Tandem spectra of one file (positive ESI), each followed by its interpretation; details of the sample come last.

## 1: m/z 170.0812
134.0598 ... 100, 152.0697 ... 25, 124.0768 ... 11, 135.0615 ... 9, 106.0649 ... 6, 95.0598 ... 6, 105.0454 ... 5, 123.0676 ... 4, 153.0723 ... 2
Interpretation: [M+H]+ of pyridoxine (C8H11NO3); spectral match. C(O)c1cnc(C)c(O)c1CO. Belongs to Pyridines and derivatives. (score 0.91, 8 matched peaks). RT = 0.4 min.
Fragment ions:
- 152.0697: C8H10NO2+ (loss of H2O)
- 134.0598: C8H8NO+ (loss of 2 H2O)
- 106.0649: C7H8N+ (loss of CH2O2 + H2O)

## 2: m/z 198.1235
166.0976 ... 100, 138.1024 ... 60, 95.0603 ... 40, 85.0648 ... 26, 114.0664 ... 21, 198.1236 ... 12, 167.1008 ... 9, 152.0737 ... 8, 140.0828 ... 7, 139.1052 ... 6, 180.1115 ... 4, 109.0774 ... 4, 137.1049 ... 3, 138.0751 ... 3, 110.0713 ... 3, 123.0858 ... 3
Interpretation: Composition C9H16N3O2+; not identified further. Estimated probability 0.93. RT = 0.4 min.
Fragment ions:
- 198.1236: C9H16N3O2+ (precursor)
- 166.0976: C8H12N3O+ (loss of CH4O)
- 138.1024: C7H12N3+ (loss of C2H4O2)
- 114.0664: C4H8N3O+ (loss of C5H8O)
- 95.0603: C5H7N2+ (loss of C4H9NO2)
- 85.0648: C5H9O+ (loss of C4H7N3O)

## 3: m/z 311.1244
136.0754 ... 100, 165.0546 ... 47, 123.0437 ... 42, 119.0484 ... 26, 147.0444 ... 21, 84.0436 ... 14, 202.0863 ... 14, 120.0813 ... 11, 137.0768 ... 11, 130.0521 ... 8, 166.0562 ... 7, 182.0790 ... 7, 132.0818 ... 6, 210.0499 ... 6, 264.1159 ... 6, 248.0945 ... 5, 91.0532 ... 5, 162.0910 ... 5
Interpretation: Formula C14H18N2O6, ion [M+H]+. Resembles Glutamyltyrosine (c1(CC(NC(=O)CCC(N)C(=O)O)C(=O)O)ccc(O)cc1) but not peak for peak; possibly an isomer. (Organic acids and derivatives > Carboxylic acids and derivatives). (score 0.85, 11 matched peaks). RT = 0.6 min.
Fragment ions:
- 202.0863: C12H12NO2+ (loss of C2H7NO4)
- 165.0546: C9H9O3+ (loss of C5H10N2O3)
- 147.0444: C9H7O2+ (loss of C5H12N2O4)
- 136.0754: C8H10NO+ (loss of C6H9NO5)
- 123.0437: C7H7O2+ (loss of C7H12N2O4)
- 119.0484: C8H7O+ (loss of C6H12N2O5)
- 91.0532: C7H7+
- 84.0436: C4H6NO+

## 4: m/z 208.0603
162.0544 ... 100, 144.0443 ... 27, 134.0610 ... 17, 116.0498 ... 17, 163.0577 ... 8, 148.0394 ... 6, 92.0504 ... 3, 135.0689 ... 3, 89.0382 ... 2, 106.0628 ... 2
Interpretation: Likely formula C10H9NO4 ([M+H]+, ion C10H10NO4+). Class: Indoles and derivatives. Estimated probability 1.00. RT = 1.6 min.
Fragment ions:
- 162.0544: C9H8NO2+ (loss of CH2O2)
- 148.0394: C8H6NO2+ (loss of C2H4O2)
- 144.0443: C9H6NO+ (loss of CH2O2 + H2O)
- 116.0498: C8H6N+ (loss of C2H4O4)
Possible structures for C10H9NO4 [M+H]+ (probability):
- 2-(7-hydroxy-2-oxo-1,3-dihydroindol-3-yl)acetic acid, O=C(O)CC1C(=O)Nc2c(O)cccc21: 0.14
- 2-(6-hydroxy-2-oxo-1,3-dihydroindol-3-yl)acetic acid, O=C(O)CC1C(=O)Nc2cc(O)ccc21: 0.05
- 2-(5-hydroxy-2-oxo-1,3-dihydroindol-3-yl)acetic acid, O=C(O)CC1C(=O)Nc2ccc(O)cc21 (in silico): 0.03
- not listed: 0.78

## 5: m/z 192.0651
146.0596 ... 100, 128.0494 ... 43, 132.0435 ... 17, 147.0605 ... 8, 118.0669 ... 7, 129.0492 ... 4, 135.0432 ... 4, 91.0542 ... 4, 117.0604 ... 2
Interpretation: Level 2: (2-oxo-2,3-dihydro-1H-indol-3-yl)acetic acid | C10H9NO3 | [M+H]+ | OC1=Nc2ccccc2C1CC(=O)O The isomer 2-oxo-1,2,3,4-tetrahydroquinoline-4-carboxylic acid (O=C1CC(C(=O)O)c2ccccc2N1) fits about as well. Class: Organoheterocyclic compounds > Indoles and derivatives. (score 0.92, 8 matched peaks). RT = 2.9 min.
Fragment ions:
- 146.0596: C9H8NO+ (loss of CH2O2)
- 132.0435: C8H6NO+ (loss of C2H4O2)
- 128.0494: C9H6N+ (loss of CH2O2 + H2O)
- 91.0542: C7H7+ (loss of C3H3NO3)

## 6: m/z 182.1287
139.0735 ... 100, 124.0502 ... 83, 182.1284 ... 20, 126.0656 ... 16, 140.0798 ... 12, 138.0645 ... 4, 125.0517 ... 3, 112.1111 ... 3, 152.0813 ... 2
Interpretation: Likely formula C9H15N3O ([M+H]+, ion C9H16N3O+). Estimated probability 0.98. RT = 3.3 min.
Fragment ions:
- 182.1284: C9H16N3O+ (precursor)
- 139.0735: C6H9N3O+•
- 126.0656: C5H8N3O+ (loss of C4H8)
- 124.0502: C5H6N3O+ (loss of C4H10)

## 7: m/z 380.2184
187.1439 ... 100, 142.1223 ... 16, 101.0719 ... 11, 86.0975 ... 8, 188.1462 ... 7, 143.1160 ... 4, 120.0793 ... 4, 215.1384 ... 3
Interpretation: Likely formula C19H29N3O5 ([M+H]+, ion C19H30N3O5+). Class: Polypeptides. Estimated probability 0.99. RT = 3.6 min.
Fragment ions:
- 187.1439: C9H19N2O2+ (loss of C10H11NO3)
- 142.1223: C8H16NO+
Possible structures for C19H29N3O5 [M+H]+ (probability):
- Thr-Ile-Phe, CCC(C)C(NC(=O)C(N)C(C)O)C(=O)NC(Cc1ccccc1)C(=O)O: 0.44
- Thr-Leu-Phe, CC(C)CC(NC(=O)C(N)C(C)O)C(=O)NC(Cc1ccccc1)C(=O)O: 0.07
- not listed: 0.49

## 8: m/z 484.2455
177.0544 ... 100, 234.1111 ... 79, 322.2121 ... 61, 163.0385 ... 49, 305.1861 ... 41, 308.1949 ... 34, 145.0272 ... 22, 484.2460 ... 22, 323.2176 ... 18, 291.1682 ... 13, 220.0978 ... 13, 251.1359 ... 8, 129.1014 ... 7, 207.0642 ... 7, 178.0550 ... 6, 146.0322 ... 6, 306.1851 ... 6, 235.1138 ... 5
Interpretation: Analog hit: Coumaroyl,Caffeoyl-spermidine | O=C(C=Cc1ccc(O)c(O)c1)NCCCCNCCCNC(=O)C=Cc1ccc(O)cc1 | [M+H]+ | delta +30.0106 | +CH2O. So [M+H]+ of C26H33N3O6. The scaffold is a hypothesis. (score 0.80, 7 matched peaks). RT = 3.7 min.
Fragment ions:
- 484.2460: C26H34N3O6+ (precursor)
- 322.2121: C17H28N3O3+ (loss of C9H6O3)
- 308.1949: C16H26N3O3+ (loss of C10H8O3)
- 305.1861: C17H25N2O3+ (loss of C9H9NO3)
- 234.1111: C13H16NO3+
- 177.0544: C10H9O3+
- 163.0385: C9H7O3+

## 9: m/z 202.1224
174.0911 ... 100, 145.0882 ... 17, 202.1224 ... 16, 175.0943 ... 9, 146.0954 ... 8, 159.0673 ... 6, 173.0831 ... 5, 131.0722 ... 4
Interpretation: Likely formula C13H15NO ([M+H]+, ion C13H16NO+). Class: Quinolines and derivatives. Estimated probability 0.92. RT = 3.7 min.
Fragment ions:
- 202.1224: C13H16NO+ (precursor)
- 174.0911: C11H12NO+ (loss of C2H4)
- 146.0954: C10H12N+ (loss of C3H4O)
- 145.0882: C10H11N+•
Possible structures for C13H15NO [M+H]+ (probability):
- 6-ethoxy-2,4-dimethylquinoline, CCOc1ccc2nc(C)cc(C)c2c1: 0.53
- not listed: 0.47

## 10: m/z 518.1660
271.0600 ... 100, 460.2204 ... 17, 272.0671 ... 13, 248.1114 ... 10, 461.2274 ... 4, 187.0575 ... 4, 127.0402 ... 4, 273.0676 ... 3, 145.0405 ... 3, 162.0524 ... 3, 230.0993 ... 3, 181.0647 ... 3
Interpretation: Composition C25H28NO11+; not identified further. Estimated probability 0.99. RT = 3.8 min.
Fragment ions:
- 272.0671: C15H12O5+•
- 271.0600: C15H11O5+
- 248.1114: C10H18NO6+

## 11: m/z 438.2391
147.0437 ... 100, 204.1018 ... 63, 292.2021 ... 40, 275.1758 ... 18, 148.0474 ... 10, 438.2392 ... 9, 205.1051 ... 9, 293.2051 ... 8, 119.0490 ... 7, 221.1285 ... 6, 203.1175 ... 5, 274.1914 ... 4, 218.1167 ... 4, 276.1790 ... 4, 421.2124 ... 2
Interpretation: Putatively Dicoumaroyl Spermidine (C25H31N3O4, [M+H]+): c1cc(C=CC(=O)NCCCCNCCCNC(=O)C=Cc2ccc(O)cc2)ccc1O. (Benzene and substituted derivatives). RT = 3.8 min.
Fragment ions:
- 438.2392: C25H32N3O4+ (precursor)
- 421.2124: C25H29N2O4+ (loss of NH3)
- 292.2021: C16H26N3O2+ (loss of C9H6O2)
- 275.1758: C16H23N2O2+ (loss of C9H9NO2)
- 274.1914: C16H24N3O+ (loss of C9H8O3)
- 221.1285: C12H17N2O2+ (*NCCCNC(=O)C=Cc1ccc(O)cc1)
- 204.1018: C12H14NO2+ (*CCCNC(=O)C=Cc1ccc(O)cc1)
- 203.1175: C12H15N2O+
- 147.0437: C9H7O2+ coumaroyl acylium
- 119.0490: C8H7O+ (*C=Cc1ccc(O)cc1)

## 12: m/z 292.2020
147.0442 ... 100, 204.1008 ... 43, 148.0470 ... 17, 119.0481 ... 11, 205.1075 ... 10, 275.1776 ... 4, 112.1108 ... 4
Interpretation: Likely formula C16H25N3O2 ([M+H]+, ion C16H26N3O2+). Estimated probability 0.95. RT = 3.8 min.
Fragment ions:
- 204.1008: C12H14NO2+ (loss of C4H12N2)
- 147.0442: C9H7O2+ (loss of C7H19N3)
- 119.0481: C8H7O+ (loss of C8H19N3O)
Possible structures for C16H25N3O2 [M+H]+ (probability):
- p-Coumaroyl spermidine, NCCCNCCCCNC(=O)C=Cc1ccc(O)cc1: 0.18
- NCCCCNCCCNC(=O)C=Cc1ccc(O)cc1 (in silico): 0.16
- not listed: 0.66

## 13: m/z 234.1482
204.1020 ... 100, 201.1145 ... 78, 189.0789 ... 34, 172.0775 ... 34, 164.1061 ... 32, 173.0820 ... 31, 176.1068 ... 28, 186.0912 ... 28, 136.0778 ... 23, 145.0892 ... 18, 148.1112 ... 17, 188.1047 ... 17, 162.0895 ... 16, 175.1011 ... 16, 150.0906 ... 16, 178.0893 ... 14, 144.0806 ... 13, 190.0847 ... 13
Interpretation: Composition C14H20NO2+; not identified further. This ion alone may not settle the call. Estimated probability 0.94. RT = 4.0 min.
Fragment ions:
- 204.1020: C12H14NO2+ (loss of C2H6)
- 201.1145: C13H15NO+•
- 186.0912: C12H12NO+ (loss of C2H8O)
- 176.1068: C11H14NO+ (loss of C3H6O)
- 164.1061: C10H14NO+ (loss of C4H6O)
- 150.0906: C9H12NO+ (loss of C5H8O)
- 148.1112: C10H14N+ (loss of C4H6O2)
- 145.0892: C10H11N+•
- 144.0806: C10H10N+ (loss of C4H10O2)

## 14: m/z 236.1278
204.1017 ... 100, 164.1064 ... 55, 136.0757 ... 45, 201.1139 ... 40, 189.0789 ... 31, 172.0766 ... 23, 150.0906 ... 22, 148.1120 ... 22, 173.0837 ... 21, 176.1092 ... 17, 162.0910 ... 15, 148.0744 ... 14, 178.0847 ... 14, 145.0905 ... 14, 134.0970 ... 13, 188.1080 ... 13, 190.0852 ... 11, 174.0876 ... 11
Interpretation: Likely formula C13H17NO3 ([M+H]+, ion C13H18NO3+). Estimated probability 0.83. RT = 4.0 min.
Fragment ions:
- 204.1017: C12H14NO2+ (loss of CH4O)
- 201.1139: C13H15NO+•
- 189.0789: C11H11NO2+•
- 173.0837: C11H11NO+•
- 164.1064: C10H14NO+ (loss of C3H4O2)
- 162.0910: C10H12NO+ (loss of C3H6O2)
- 150.0906: C9H12NO+ (loss of C4H6O2)
- 148.1120: C10H14N+ (loss of C3H4O3)
- 136.0757: C8H10NO+ (loss of C5H8O2)
- 134.0970: C9H12N+ (loss of C4H6O3)

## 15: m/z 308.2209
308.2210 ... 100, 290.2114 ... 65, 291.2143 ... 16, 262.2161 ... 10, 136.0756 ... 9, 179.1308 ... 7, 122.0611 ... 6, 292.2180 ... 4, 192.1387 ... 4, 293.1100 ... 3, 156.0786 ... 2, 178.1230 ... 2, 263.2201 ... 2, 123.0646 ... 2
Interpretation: Likely formula C18H29NO3 ([M+H]+, ion C18H30NO3+). Class: Pyridines and derivatives. Estimated probability 1.00. RT = 4.7 min.
Fragment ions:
- 308.2210: C18H30NO3+ (precursor)
- 290.2114: C18H28NO2+ (loss of H2O)
- 262.2161: C17H28NO+ (loss of CH2O2)
- 192.1387: C12H18NO+ (loss of C6H12O2)
- 179.1308: C11H17NO+•
- 136.0756: C8H10NO+ (loss of C10H20O2)

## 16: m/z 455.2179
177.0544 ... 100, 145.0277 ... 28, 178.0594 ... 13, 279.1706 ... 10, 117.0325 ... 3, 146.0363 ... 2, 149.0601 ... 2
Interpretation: Likely formula C25H30N2O6 ([M+H]+, ion C25H31N2O6+). Class: Cinnamic acids and derivatives. Estimated probability 1.00. RT = 4.7 min.
Fragment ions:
- 279.1706: C15H23N2O3+ (loss of C10H8O3)
- 177.0544: C10H9O3+
- 145.0277: C9H5O2+
Possible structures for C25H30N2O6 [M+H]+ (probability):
- COc1cc(C=CC(=O)NCCCCCNC(=O)C=Cc2ccc(O)c(OC)c2)ccc1O (in silico): 0.21
- not listed: 0.79

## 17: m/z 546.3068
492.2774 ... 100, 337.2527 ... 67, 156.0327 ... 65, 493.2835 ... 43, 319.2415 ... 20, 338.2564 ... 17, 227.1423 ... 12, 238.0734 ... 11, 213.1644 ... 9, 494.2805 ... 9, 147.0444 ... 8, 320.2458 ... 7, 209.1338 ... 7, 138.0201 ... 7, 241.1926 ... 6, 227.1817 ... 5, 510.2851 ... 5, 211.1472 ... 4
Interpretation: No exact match. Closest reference: a known compound, CC(CCC(=O)NC(CS(=O)(=O)O)C(=O)O)C1CCC2C3C(O)CC4CC(O)CCC4(C)C3CC(O)C12C ([M+H]+ 560.2888), shifted by -13.9793 (+H2 -O). Formula C27H47NO8S, [M+H]+. Reads as a carbonyl reduced to CH2. The link is tentative. RT = 4.8 min.
Fragment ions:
- 492.2774: C27H42NO5S+ (loss of 3 H2O)
- 337.2527: C24H33O+
- 319.2415: C24H31+
- 238.0734: C8H16NO5S+
- 227.1817: C14H27S+
- 227.1423: C16H19O+
- 211.1472: C16H19+
- 156.0327: C3H10NO4S+

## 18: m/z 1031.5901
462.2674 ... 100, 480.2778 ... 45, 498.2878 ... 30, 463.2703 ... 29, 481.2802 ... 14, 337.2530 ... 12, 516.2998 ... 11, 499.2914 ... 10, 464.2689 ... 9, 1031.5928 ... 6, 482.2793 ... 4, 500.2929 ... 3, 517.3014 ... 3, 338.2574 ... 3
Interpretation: Composition C52H91N2O14S2+; not identified further. Class: Steroids and steroid derivatives. Estimated probability 1.00. RT = 4.9 min.
Fragment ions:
- 1031.5928: C52H91N2O14S2+ (precursor)
- 337.2530: C24H33O+

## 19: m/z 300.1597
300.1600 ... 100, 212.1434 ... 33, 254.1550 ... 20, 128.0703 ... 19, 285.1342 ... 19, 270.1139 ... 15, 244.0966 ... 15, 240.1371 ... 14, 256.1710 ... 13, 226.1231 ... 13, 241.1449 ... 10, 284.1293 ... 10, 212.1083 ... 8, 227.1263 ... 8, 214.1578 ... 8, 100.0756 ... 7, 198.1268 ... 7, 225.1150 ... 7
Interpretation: Composition C18H22NO3+; not identified further. Estimated probability 0.98. RT = 5.0 min.
Fragment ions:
- 300.1600: C18H22NO3+ (precursor)
- 285.1342: C17H19NO3+•
- 244.0966: C14H14NO3+ (loss of C4H8)
- 241.1449: C16H19NO+•
- 240.1371: C16H18NO+ (loss of C2H4O2)
- 226.1231: C15H16NO+ (loss of C3H6O2)
- 225.1150: C15H15NO+•
- 214.1578: C15H20N+ (loss of C3H2O3)
- 212.1434: C15H18N+ (loss of C3H4O3)
- 198.1268: C14H16N+ (loss of C4H6O3)
- 128.0703: C6H10NO2+ (loss of C12H12O)
- 100.0756: C5H10NO+
Possible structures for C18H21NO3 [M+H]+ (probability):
- CC=C1C2C=C(C)CC1(C(=O)OC)c1ccc(OC)nc1C2: 0.15
- CC=C1C2C=C(C)CC1(C(=O)O)c1ccc(OC)nc1C2C: 0.06
- not listed: 0.79

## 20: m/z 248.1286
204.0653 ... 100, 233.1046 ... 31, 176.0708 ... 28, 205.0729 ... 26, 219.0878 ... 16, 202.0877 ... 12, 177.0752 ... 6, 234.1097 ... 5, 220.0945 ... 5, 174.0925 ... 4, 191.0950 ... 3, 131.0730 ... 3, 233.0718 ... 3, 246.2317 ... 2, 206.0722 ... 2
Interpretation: Likely formula C14H17NO3 ([M+H]+, ion C14H18NO3+). Estimated probability 0.97. RT = 5.5 min.
Fragment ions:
- 233.1046: C13H15NO3+•
- 219.0878: C12H13NO3+•
- 205.0729: C11H11NO3+•
- 204.0653: C11H10NO3+ (loss of C3H8)
- 176.0708: C10H10NO2+ (loss of C4H8O)

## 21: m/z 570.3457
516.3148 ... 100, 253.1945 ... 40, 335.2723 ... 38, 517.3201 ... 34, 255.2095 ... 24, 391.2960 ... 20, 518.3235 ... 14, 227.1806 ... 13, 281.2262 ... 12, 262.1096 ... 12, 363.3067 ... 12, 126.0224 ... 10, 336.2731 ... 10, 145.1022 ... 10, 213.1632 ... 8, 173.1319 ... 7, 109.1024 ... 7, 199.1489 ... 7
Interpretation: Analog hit: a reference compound | CC(CCC(O)C(C)C(=O)NCCS(=O)(=O)O)C1CCC2C3C(O)CC4CC(O)CCC4(C)C3CC(O)C12C | [M+H-H2O]+ | delta +14.0157 | +CH2. That gives C30H52NO7S+. The link is tentative. RT = 5.6 min.
Fragment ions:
- 516.3148: C30H46NO4S+ (loss of 3 H2O)
- 363.3067: C24H43S+
- 281.2262: C21H29+
- 262.1096: C11H20NO4S+
- 255.2095: C19H27+
- 253.1945: C19H25+
- 213.1632: C16H21+
- 173.1319: C13H17+
- 126.0224: C2H8NO3S+

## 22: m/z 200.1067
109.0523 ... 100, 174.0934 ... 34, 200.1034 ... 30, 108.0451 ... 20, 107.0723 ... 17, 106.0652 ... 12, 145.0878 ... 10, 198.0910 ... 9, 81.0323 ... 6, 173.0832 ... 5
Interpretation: Likely formula C13H13NO ([M+H]+, ion C13H14NO+). Class: Benzene and substituted derivatives. Estimated probability 0.95. RT = 5.6 min.
Fragment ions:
- 145.0878: C10H11N+•
- 109.0523: C6H7NO+•
- 108.0451: C6H6NO+ (loss of C7H8)
- 107.0723: C7H9N+•
- 106.0652: C7H8N+ (loss of C6H6O)

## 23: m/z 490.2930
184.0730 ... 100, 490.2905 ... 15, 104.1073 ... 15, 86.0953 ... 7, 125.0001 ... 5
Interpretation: Likely formula C24H44NO7P ([M+H]+, ion C24H45NO7P+). Class: Glycerophospholipids. Estimated probability 0.97. RT = 6.0 min.
Fragment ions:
- 490.2905: C24H45NO7P+ (precursor)
- 184.0730: C5H15NO4P+
- 125.0001: C2H6O4P+
- 104.1073: C5H14NO+
- 86.0953: C5H12N+

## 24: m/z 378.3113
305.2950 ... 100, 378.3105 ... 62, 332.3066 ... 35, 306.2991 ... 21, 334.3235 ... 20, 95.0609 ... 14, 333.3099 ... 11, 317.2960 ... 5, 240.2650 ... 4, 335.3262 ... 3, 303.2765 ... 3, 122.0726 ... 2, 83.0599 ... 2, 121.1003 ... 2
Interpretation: Likely formula C22H39N3O2 ([M+H]+, ion C22H40N3O2+). Class: Carboxylic acids and derivatives. Estimated probability 0.97. RT = 6.1 min.
Fragment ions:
- 378.3105: C22H40N3O2+ (precursor)
- 332.3066: C21H38N3+ (loss of CH2O2)
- 317.2960: C21H37N2+ (loss of CH3NO2)
- 305.2950: C20H37N2+ (loss of C2H3NO2)
- 95.0609: C5H7N2+
Possible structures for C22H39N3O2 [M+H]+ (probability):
- CCCCCCCCCCCCCCCC1NC(C(=O)O)Cc2[nH]cnc21 (in silico): 0.19
- not listed: 0.81

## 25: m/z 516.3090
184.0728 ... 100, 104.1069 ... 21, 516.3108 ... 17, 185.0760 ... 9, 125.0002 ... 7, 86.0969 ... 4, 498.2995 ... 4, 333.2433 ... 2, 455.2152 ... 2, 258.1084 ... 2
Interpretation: Lipid: LPC 18:4 (C26H46NO7P, [M+H]+). Double-bond position and branching are not determined. RT = 6.3 min.
Fragment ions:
- 516.3108: C26H47NO7P+ (precursor)
- 184.0728: C5H15NO4P+
- 125.0002: C2H6O4P+
- 104.1069: C5H14NO+

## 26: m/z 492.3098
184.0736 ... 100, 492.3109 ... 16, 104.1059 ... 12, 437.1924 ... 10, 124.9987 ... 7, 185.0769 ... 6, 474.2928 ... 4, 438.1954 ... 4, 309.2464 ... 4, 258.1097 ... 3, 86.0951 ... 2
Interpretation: Lipid: LPC 16:2 (C24H46NO7P, [M+H]+). RT = 6.3 min.
Fragment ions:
- 492.3109: C24H47NO7P+ (precursor)
- 184.0736: C5H15NO4P+
- 124.9987: C2H6O4P+
- 104.1059: C5H14NO+

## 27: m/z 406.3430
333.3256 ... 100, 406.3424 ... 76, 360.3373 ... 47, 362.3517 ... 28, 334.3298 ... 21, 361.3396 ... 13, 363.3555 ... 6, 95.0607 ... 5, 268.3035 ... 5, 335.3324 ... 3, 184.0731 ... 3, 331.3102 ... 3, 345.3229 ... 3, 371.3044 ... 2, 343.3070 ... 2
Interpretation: Likely formula C24H43N3O2 ([M+H]+, ion C24H44N3O2+). Class: Carboxylic acids and derivatives. Estimated probability 0.99. RT = 6.7 min.
Fragment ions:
- 406.3424: C24H44N3O2+ (precursor)
- 362.3517: C23H44N3+ (loss of CO2)
- 360.3373: C23H42N3+ (loss of CH2O2)
- 333.3256: C22H41N2+ (loss of C2H3NO2)
- 95.0607: C5H7N2+

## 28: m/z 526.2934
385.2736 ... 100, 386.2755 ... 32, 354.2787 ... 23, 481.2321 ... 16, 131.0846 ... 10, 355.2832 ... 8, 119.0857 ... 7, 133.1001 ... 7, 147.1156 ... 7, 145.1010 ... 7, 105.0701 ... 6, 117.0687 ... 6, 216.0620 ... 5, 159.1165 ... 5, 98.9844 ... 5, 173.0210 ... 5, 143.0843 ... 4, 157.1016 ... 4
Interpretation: Lipid: LPE 22:6 (C27H44NO7P, [M+H]+). The chain is known only by its carbons and double bonds. RT = 6.8 min.
Fragment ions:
- 481.2321: C25H38O7P+ (loss of C2H7N)
- 385.2736: C25H37O3+ (loss of C2H8NO4P)
- 354.2787: C24H36NO+ (loss of C3H9O6P)
- 216.0620: C5H15NO6P+
- 173.0210: C3H10O6P+
- 159.1165: C12H15+
- 157.1016: C12H13+
- 147.1156: C11H15+
- 145.1010: C11H13+
- 133.1001: C10H13+
- 131.0846: C10H11+
- 119.0857: C9H11+
- 117.0687: C9H9+
- 105.0701: C8H9+
- 98.9844: H4O4P+

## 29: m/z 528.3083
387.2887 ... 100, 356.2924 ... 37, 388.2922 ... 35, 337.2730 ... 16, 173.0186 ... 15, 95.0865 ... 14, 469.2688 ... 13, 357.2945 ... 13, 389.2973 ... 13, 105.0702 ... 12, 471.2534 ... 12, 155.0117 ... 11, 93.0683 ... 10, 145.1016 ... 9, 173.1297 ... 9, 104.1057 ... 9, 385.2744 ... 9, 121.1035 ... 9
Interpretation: Composition C27H47NO7P+; not identified further. Class: Glycerophospholipids. Estimated probability 1.00. RT = 6.9 min.
Fragment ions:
- 469.2688: C25H42O6P+ (loss of C2H5NO)
- 387.2887: C25H39O3+ (loss of C2H8NO4P)
- 385.2744: C25H37O3+ (loss of C2H10NO4P)
- 337.2730: C21H37O3+ (loss of C6H10NO4P)
- 145.1016: C11H13+
- 105.0702: C8H9+

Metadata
Source given for the study: food metagenome
MS platform: maXis
Method: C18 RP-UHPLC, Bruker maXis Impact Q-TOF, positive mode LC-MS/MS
Material: food and beverage
Extract: ethanol
Project: Global Foodomics dataset 3500
MassIVE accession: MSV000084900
